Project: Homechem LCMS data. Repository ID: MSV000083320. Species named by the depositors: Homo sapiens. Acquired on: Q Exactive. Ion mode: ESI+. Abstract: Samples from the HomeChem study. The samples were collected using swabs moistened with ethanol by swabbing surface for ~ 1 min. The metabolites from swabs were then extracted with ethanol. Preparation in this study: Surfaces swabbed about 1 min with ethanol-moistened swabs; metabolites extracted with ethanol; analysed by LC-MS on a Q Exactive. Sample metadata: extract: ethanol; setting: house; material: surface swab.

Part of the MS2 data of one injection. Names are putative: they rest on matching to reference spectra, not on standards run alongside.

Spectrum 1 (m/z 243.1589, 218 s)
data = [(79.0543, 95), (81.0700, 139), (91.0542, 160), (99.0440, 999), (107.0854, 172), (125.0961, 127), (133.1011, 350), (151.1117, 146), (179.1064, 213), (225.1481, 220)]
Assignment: Likely formula C13H22O4 ([M+H]+, ion C13H23O4+). (p = 0.79).
Annotated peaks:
  m/z 225.1481 C13H21O3+ loss of H2O
  m/z 179.1064 C11H15O2+ loss of C2H8O2
  m/z 151.1117 C10H15O+ loss of C3H8O3
  m/z 133.1011 C10H13+ loss of C3H10O4
  m/z 107.0854 C8H11+ loss of C5H12O4
  m/z 99.0440 C5H7O2+ loss of C8H16O2
  m/z 91.0542 C7H7+ loss of C6H16O4
  m/z 81.0700 C6H9+ loss of C7H14O4
  m/z 79.0543 C6H7+ loss of C7H16O4

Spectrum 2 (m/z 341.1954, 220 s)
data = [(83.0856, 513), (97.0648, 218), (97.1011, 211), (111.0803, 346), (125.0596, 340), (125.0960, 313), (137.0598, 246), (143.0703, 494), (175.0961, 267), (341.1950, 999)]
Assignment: Composition C18H29O6+; not identified further. (p = 0.99).
Annotated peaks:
  m/z 341.1950 C18H29O6+ (precursor)
  m/z 175.0961 C8H15O4+ loss of C10H14O2
  m/z 143.0703 C7H11O3+ loss of C11H18O3
  m/z 137.0598 C8H9O2+
  m/z 125.0596 C7H9O2+
  m/z 111.0803 C7H11O+
  m/z 97.1011 C7H13+
  m/z 97.0648 C6H9O+
  m/z 83.0856 C6H11+

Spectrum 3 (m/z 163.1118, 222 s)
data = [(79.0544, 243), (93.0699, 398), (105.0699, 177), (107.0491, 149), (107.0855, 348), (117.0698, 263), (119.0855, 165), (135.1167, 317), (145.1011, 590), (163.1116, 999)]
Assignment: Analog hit: Dihydrojasmonic Acid | CCCCCC1C(=O)CCC1CC(=O)O | [M+H-2H2O]+ | delta -14.0157 | -CH2. Ion formula C11H15O+. Treat the relationship as a lead only.
Annotated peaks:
  m/z 163.1116 C11H15O+ (precursor)
  m/z 145.1011 C11H13+ loss of H2O
  m/z 135.1167 C10H15+ loss of CO
  m/z 119.0855 C9H11+ loss of C2H4O
  m/z 117.0698 C9H9+ loss of C2H6O
  m/z 107.0855 C8H11+ loss of C3H4O
  m/z 107.0491 C7H7O+ loss of C4H8
  m/z 105.0699 C8H9+ loss of C3H6O
  m/z 93.0699 C7H9+ loss of C4H6O
  m/z 79.0544 C6H7+ loss of C5H8O

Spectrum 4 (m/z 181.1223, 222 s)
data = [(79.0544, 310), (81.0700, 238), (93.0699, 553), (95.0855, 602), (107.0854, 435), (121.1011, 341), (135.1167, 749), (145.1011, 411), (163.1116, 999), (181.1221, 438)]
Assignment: Formula C11H16O2, ion [M+H]+. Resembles Dihydroactinidiolide (CC1(C)CCCC2(C)OC(=O)C=C12) but not peak for peak; possibly an isomer. Class: Organoheterocyclic compounds > Benzofurans.
Annotated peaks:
  m/z 181.1221 C11H17O2+ (precursor)
  m/z 163.1116 C11H15O+ loss of H2O
  m/z 145.1011 C11H13+ loss of 2 H2O
  m/z 135.1167 C10H15+ loss of CH2O2
  m/z 107.0854 C8H11+ loss of C3H6O2
  m/z 95.0855 C7H11+ loss of C4H6O2
  m/z 93.0699 C7H9+ loss of C4H8O2
  m/z 81.0700 C6H9+ loss of C5H8O2
  m/z 79.0544 C6H7+ loss of C5H10O2

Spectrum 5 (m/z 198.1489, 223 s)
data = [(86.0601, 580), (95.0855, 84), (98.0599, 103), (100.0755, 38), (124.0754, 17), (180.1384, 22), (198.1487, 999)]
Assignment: Composition C11H20NO2+; not identified further. Likely class: Pyrrolidines. (p = 1.00).
Annotated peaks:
  m/z 198.1487 C11H20NO2+ (precursor)
  m/z 100.0755 C5H10NO+ loss of C6H10O
  m/z 98.0599 C5H8NO+ loss of C6H12O
  m/z 95.0855 C7H11+ loss of C4H9NO2
  m/z 86.0601 C4H8NO+ loss of C7H12O

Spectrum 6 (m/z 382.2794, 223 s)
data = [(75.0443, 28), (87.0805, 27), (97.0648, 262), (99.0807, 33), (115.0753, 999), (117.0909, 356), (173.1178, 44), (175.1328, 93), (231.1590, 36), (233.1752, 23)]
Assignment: Likely formula C18H36O7 ([M+NH4]+, ion C18H40NO7+). Likely class: Organooxygen compounds. (p = 0.99).
Candidates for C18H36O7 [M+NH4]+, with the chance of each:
  CC(O)COC(C)COC(C)COC(C)COC(C)COCC1CO1 (in silico), p=7%
  CC(O)COC(C)COCC(C)OCC(C)OCC1COC(C)(C)O1, p=4%
  CC(=O)COCC(C)OCC(C)OCC(C)OCC(C)OCC(C)O (in silico), p=3%
  something else, p=86%
Annotated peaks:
  m/z 175.1328 C9H19O3+
  m/z 173.1178 C9H17O3+
  m/z 117.0909 C6H13O2+
  m/z 115.0753 C6H11O2+
  m/z 97.0648 C6H9O+

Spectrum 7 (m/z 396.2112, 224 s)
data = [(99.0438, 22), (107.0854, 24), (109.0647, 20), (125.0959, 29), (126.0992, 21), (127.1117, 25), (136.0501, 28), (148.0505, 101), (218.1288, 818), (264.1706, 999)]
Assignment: Not annotated.

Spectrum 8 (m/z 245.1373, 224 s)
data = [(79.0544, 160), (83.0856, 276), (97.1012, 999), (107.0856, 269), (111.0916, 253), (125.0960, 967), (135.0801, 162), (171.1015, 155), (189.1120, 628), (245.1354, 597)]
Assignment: No confident match or formula.

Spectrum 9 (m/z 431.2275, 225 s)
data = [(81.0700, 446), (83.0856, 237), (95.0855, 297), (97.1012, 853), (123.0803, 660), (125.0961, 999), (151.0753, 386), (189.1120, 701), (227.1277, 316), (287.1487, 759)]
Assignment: Composition C21H35O9+; not identified further. (p = 0.97).
Annotated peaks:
  m/z 287.1487 C14H23O6+ loss of C7H12O3
  m/z 227.1277 C12H19O4+
  m/z 189.1120 C9H17O4+
  m/z 151.0753 C9H11O2+
  m/z 97.1012 C7H13+
  m/z 95.0855 C7H11+
  m/z 83.0856 C6H11+
  m/z 81.0700 C6H9+

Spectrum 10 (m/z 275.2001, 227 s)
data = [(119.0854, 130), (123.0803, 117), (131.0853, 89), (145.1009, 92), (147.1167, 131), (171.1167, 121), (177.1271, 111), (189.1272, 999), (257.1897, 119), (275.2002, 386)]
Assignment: Composition C18H27O2+; not identified further. Possibly formed in the source. (p = 1.00).
Annotated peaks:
  m/z 275.2002 C18H27O2+ (precursor)
  m/z 257.1897 C18H25O+ loss of H2O
  m/z 189.1272 C13H17O+ loss of C5H10O
  m/z 177.1271 C12H17O+ loss of C6H10O
  m/z 171.1167 C13H15+ loss of C5H12O2
  m/z 147.1167 C11H15+ loss of C7H12O2
  m/z 145.1009 C11H13+ loss of C7H14O2
  m/z 131.0853 C10H11+ loss of C8H16O2
  m/z 119.0854 C9H11+ loss of C9H16O2

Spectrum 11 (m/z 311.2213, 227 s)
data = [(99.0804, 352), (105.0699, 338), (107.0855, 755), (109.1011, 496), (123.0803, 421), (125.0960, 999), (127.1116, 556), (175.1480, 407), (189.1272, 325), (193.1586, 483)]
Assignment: Composition C18H31O4+; not identified further. Possibly formed in the source. (p = 1.00).
Annotated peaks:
  m/z 193.1586 C13H21O+ loss of C5H10O3
  m/z 175.1480 C13H19+ loss of C5H12O4
  m/z 127.1116 C8H15O+ loss of C10H16O3
  m/z 109.1011 C8H13+
  m/z 107.0855 C8H11+
  m/z 105.0699 C8H9+
  m/z 99.0804 C6H11O+

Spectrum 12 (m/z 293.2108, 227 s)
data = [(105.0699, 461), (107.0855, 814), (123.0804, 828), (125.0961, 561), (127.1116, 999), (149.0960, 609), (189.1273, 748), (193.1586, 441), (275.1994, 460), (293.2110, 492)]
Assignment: Composition C18H29O3+; not identified further. Possibly formed in the source. (p = 1.00).
Annotated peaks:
  m/z 293.2110 C18H29O3+ (precursor)
  m/z 275.1994 C18H27O2+ loss of H2O
  m/z 193.1586 C13H21O+ loss of C5H8O2
  m/z 189.1273 C13H17O+ loss of C5H12O2
  m/z 127.1116 C8H15O+ loss of C10H14O2
  m/z 107.0855 C8H11+ loss of C10H18O3
  m/z 105.0699 C8H9+ loss of C10H20O3

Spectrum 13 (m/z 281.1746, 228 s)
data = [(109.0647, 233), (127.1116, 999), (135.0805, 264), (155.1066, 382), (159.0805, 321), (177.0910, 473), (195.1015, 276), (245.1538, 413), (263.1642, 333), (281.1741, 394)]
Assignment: Composition C16H25O4+; not identified further. (p = 0.99).
Annotated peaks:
  m/z 281.1741 C16H25O4+ (precursor)
  m/z 263.1642 C16H23O3+ loss of H2O
  m/z 245.1538 C16H21O2+ loss of 2 H2O
  m/z 195.1015 C11H15O3+ loss of C5H10O
  m/z 177.0910 C11H13O2+ loss of C5H12O2
  m/z 155.1066 C9H15O2+ loss of C7H10O2
  m/z 127.1116 C8H15O+ loss of C8H10O3
  m/z 109.0647 C7H9O+ loss of C9H16O3

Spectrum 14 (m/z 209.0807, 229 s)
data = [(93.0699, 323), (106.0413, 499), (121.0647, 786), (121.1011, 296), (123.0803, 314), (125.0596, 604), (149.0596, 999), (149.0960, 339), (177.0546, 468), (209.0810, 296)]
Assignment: Composition C11H13O4+; not identified further. (p = 1.00).
Annotated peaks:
  m/z 209.0810 C11H13O4+ (precursor)
  m/z 177.0546 C10H9O3+ loss of CH4O
  m/z 149.0596 C9H9O2+ loss of C2H4O2
  m/z 125.0596 C7H9O2+ loss of C4H4O2
  m/z 121.0647 C8H9O+ loss of C3H4O3
  m/z 106.0413 C7H6O+•
  m/z 93.0699 C7H9+ loss of C4H4O4

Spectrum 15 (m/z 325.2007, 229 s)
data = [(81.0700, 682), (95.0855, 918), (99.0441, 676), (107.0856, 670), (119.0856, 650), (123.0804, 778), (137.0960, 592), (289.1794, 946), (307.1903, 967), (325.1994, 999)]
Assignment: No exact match. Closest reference: FA 18:2;O3 ([M+H-2H2O]+ 293.2111), shifted by +31.9898 (+O2). Ion formula C18H29O5+. The link is tentative.
Annotated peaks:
  m/z 325.1994 C18H29O5+ (precursor)
  m/z 307.1903 C18H27O4+ loss of H2O
  m/z 289.1794 C18H25O3+ loss of 2 H2O
  m/z 137.0960 C9H13O+ loss of C9H16O4
  m/z 119.0856 C9H11+
  m/z 107.0856 C8H11+
  m/z 99.0441 C5H7O2+
  m/z 95.0855 C7H11+
  m/z 81.0700 C6H9+

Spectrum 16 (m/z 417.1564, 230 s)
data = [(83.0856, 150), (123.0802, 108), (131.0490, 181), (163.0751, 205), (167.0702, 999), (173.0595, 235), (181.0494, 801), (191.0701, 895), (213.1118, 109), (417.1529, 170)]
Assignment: Composition C22H25O8+; not identified further. Likely class: Furanoid lignans. (p = 0.97).
Annotated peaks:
  m/z 417.1529 C22H25O8+ (precursor)
  m/z 213.1118 C11H17O4+
  m/z 191.0701 C11H11O3+
  m/z 181.0494 C9H9O4+
  m/z 173.0595 C11H9O2+
  m/z 167.0702 C9H11O3+
  m/z 163.0751 C10H11O2+
  m/z 131.0490 C9H7O+
  m/z 83.0856 C6H11+

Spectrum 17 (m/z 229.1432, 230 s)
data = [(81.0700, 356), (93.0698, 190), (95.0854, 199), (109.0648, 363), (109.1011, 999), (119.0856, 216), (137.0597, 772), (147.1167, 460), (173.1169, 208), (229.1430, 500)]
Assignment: Likely formula C12H20O4 ([M+H]+, ion C12H21O4+). (p = 0.90).
Candidates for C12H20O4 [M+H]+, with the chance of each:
  diethyl oct-4-enedioate, CCOC(=O)CCC=CCCC(=O)OCC, p=23%
  something else, p=77%
Annotated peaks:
  m/z 229.1430 C12H21O4+ (precursor)
  m/z 173.1169 C9H17O3+ loss of C3H4O
  m/z 147.1167 C11H15+ loss of CH6O4
  m/z 119.0856 C9H11+ loss of C3H10O4
  m/z 109.1011 C8H13+ loss of C4H8O4
  m/z 109.0648 C7H9O+ loss of C5H12O3
  m/z 95.0854 C7H11+ loss of C5H10O4
  m/z 93.0698 C7H9+ loss of C5H12O4
  m/z 81.0700 C6H9+ loss of C6H12O4

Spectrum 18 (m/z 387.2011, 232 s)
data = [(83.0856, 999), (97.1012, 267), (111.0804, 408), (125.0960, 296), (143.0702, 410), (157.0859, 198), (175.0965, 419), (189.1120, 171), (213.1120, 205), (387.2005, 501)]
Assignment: Ion formula probably C19H31O8+. (p = 0.88).
Annotated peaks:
  m/z 387.2005 C19H31O8+ (precursor)
  m/z 213.1120 C11H17O4+ loss of C8H14O4
  m/z 189.1120 C9H17O4+ loss of C10H14O4
  m/z 175.0965 C8H15O4+
  m/z 157.0859 C8H13O3+
  m/z 143.0702 C7H11O3+
  m/z 111.0804 C7H11O+
  m/z 97.1012 C7H13+
  m/z 83.0856 C6H11+

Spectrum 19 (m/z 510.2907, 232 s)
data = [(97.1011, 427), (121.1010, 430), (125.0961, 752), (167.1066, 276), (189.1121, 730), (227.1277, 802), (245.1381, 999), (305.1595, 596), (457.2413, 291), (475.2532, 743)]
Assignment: Likely formula C23H40O11 ([M+NH4]+, ion C23H44NO11+). (p = 0.98).
Annotated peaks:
  m/z 475.2532 C23H39O10+ loss of H2O + NH3
  m/z 457.2413 C23H37O9+ loss of 2 H2O + NH3
  m/z 305.1595 C14H25O7+
  m/z 245.1381 C12H21O5+
  m/z 227.1277 C12H19O4+
  m/z 189.1121 C9H17O4+
  m/z 167.1066 C10H15O2+
  m/z 97.1011 C7H13+

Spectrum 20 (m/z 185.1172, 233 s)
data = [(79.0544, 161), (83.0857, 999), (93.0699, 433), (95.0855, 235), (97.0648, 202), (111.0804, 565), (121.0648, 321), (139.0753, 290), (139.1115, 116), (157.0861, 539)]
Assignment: Composition C10H17O3+; not identified further. Possibly formed in the source. (p = 1.00).
Annotated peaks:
  m/z 157.0861 C8H13O3+ loss of C2H4
  m/z 139.1115 C9H15O+ loss of CH2O2
  m/z 139.0753 C8H11O2+ loss of C2H6O
  m/z 121.0648 C8H9O+ loss of C2H8O2
  m/z 111.0804 C7H11O+ loss of C3H6O2
  m/z 97.0648 C6H9O+ loss of C4H8O2
  m/z 95.0855 C7H11+ loss of C3H6O3
  m/z 93.0699 C7H9+ loss of C3H8O3
  m/z 83.0857 C6H11+ loss of C4H6O3
  m/z 79.0544 C6H7+ loss of C4H10O3

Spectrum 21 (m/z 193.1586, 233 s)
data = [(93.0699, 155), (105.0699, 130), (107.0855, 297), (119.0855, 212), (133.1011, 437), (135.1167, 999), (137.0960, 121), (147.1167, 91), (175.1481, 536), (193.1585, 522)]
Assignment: Likely formula C13H20O ([M+H]+, ion C13H21O+). (p = 0.79).
Candidates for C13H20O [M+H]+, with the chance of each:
  Ionone, CC(=O)C=CC1C(C)=CCCC1(C)C, p=5%
  1-(3-methyl-6-prop-1-en-2-ylcyclohex-2-en-1-yl)propan-2-one, C=C(C)C1CCC(C)=CC1CC(C)=O, p=5%
  pseudoionone, CC(=O)C=CC=C(C)CCC=C(C)C, p=4%
  something else, p=86%
Annotated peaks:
  m/z 193.1585 C13H21O+ (precursor)
  m/z 175.1481 C13H19+ loss of H2O
  m/z 147.1167 C11H15+ loss of C2H6O
  m/z 137.0960 C9H13O+ loss of C4H8
  m/z 135.1167 C10H15+ loss of C3H6O
  m/z 133.1011 C10H13+ loss of C3H8O
  m/z 119.0855 C9H11+ loss of C4H10O
  m/z 107.0855 C8H11+ loss of C5H10O
  m/z 105.0699 C8H9+ loss of C5H12O
  m/z 93.0699 C7H9+ loss of C6H12O

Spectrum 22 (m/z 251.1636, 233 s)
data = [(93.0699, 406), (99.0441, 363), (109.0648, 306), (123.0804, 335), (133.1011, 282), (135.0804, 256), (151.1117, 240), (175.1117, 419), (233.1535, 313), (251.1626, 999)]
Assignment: Composition C15H23O3+; not identified further. (p = 1.00).
Annotated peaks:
  m/z 251.1626 C15H23O3+ (precursor)
  m/z 233.1535 C15H21O2+ loss of H2O
  m/z 175.1117 C12H15O+ loss of C3H8O2
  m/z 151.1117 C10H15O+ loss of C5H8O2
  m/z 133.1011 C10H13+ loss of C5H10O3
  m/z 109.0648 C7H9O+ loss of C8H14O2
  m/z 99.0441 C5H7O2+ loss of C10H16O
  m/z 93.0699 C7H9+ loss of C8H14O3

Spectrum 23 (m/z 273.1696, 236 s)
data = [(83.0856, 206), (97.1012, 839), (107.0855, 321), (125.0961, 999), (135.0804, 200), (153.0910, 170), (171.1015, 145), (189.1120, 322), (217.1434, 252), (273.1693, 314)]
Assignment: Likely formula C14H24O5 ([M+H]+, ion C14H25O5+). (p = 0.84).
Annotated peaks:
  m/z 273.1693 C14H25O5+ (precursor)
  m/z 217.1434 C11H21O4+ loss of C3H4O
  m/z 189.1120 C9H17O4+ loss of C5H8O
  m/z 171.1015 C9H15O3+ loss of C5H10O2
  m/z 153.0910 C9H13O2+ loss of C5H12O3
  m/z 107.0855 C8H11+ loss of C6H14O5
  m/z 97.1012 C7H13+ loss of C7H12O5
  m/z 83.0856 C6H11+ loss of C8H14O5

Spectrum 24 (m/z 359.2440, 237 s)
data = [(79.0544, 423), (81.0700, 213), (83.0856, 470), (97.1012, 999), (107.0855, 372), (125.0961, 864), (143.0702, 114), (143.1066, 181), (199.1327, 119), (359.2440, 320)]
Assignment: The ion is best explained as C19H35O6+.
Annotated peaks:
  m/z 359.2440 C19H35O6+ (precursor)
  m/z 199.1327 C11H19O3+ loss of C8H16O3
  m/z 143.1066 C8H15O2+
  m/z 143.0702 C7H11O3+
  m/z 107.0855 C8H11+
  m/z 97.1012 C7H13+
  m/z 83.0856 C6H11+
  m/z 81.0700 C6H9+
  m/z 79.0544 C6H7+

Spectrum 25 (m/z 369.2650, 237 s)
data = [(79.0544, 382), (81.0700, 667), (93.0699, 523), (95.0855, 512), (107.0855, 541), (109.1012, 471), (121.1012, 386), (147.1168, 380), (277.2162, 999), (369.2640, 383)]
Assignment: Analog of MG 18:2; mass difference +13.9793, +O -H2. So [M+H]+ of C21H36O5. The link is tentative.
Annotated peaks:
  m/z 369.2640 C21H37O5+ (precursor)
  m/z 277.2162 C18H29O2+ loss of C3H8O3
  m/z 147.1168 C11H15+
  m/z 109.1012 C8H13+
  m/z 107.0855 C8H11+
  m/z 95.0855 C7H11+
  m/z 93.0699 C7H9+
  m/z 81.0700 C6H9+
  m/z 79.0544 C6H7+

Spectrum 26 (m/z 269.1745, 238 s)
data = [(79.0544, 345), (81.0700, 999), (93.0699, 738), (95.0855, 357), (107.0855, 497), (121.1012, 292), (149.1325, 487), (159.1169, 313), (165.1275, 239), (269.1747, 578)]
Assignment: Composition C15H25O4+; not identified further. (p = 1.00).
Annotated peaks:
  m/z 269.1747 C15H25O4+ (precursor)
  m/z 165.1275 C11H17O+ loss of C4H8O3
  m/z 159.1169 C12H15+ loss of C3H10O4
  m/z 149.1325 C11H17+ loss of C4H8O4
  m/z 107.0855 C8H11+ loss of C7H14O4
  m/z 95.0855 C7H11+ loss of C8H14O4
  m/z 93.0699 C7H9+ loss of C8H16O4
  m/z 81.0700 C6H9+ loss of C9H16O4
  m/z 79.0544 C6H7+ loss of C9H18O4

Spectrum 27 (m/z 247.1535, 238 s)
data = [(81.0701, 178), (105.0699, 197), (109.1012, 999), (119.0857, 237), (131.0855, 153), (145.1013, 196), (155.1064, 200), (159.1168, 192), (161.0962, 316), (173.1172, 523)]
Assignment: Likely formula C12H22O5 ([M+H]+, ion C12H23O5+). (p = 0.94).
Annotated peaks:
  m/z 173.1172 C9H17O3+ loss of C3H6O2
  m/z 161.0962 C11H13O+ loss of CH10O4
  m/z 155.1064 C9H15O2+ loss of C3H8O3
  m/z 145.1013 C11H13+ loss of CH10O5
  m/z 131.0855 C10H11+ loss of C2H12O5
  m/z 119.0857 C9H11+ loss of C3H12O5
  m/z 109.1012 C8H13+ loss of C4H10O5
  m/z 105.0699 C8H9+ loss of C4H14O5
  m/z 81.0701 C6H9+ loss of C6H14O5

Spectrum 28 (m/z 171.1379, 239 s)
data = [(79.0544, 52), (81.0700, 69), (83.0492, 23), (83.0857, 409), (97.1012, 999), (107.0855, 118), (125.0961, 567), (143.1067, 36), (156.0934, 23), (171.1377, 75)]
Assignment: Composition C10H19O2+; not identified further. Likely class: Fatty Acyls. (p = 1.00).
Annotated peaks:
  m/z 171.1377 C10H19O2+ (precursor)
  m/z 107.0855 C8H11+ loss of C2H8O2
  m/z 97.1012 C7H13+ loss of C3H6O2
  m/z 83.0857 C6H11+ loss of C4H8O2
  m/z 81.0700 C6H9+ loss of C4H10O2
  m/z 79.0544 C6H7+ loss of C4H12O2

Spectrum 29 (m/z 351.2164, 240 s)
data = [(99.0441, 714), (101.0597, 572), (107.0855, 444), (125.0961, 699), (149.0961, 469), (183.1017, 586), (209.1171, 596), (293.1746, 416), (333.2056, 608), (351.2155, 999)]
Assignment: Composition C20H31O5+; not identified further. (p = 1.00).
Annotated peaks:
  m/z 351.2155 C20H31O5+ (precursor)
  m/z 333.2056 C20H29O4+ loss of H2O
  m/z 293.1746 C17H25O4+ loss of C3H6O
  m/z 209.1171 C12H17O3+ loss of C8H14O2
  m/z 183.1017 C10H15O3+ loss of C10H16O2
  m/z 107.0855 C8H11+
  m/z 101.0597 C5H9O2+
  m/z 99.0441 C5H7O2+

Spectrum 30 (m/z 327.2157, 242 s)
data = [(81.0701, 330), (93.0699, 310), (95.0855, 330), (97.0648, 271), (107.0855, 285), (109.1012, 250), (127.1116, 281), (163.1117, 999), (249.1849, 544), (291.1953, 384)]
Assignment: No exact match. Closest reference: FA 18:2;O3 ([M+H-H2O]+ 311.2217), shifted by +15.9949 (+O). Ion formula C18H31O5+. The link is tentative.
Annotated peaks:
  m/z 291.1953 C18H27O3+ loss of 2 H2O
  m/z 163.1117 C11H15O+ loss of C7H16O4
  m/z 109.1012 C8H13+
  m/z 107.0855 C8H11+
  m/z 97.0648 C6H9O+
  m/z 95.0855 C7H11+
  m/z 93.0699 C7H9+
  m/z 81.0701 C6H9+
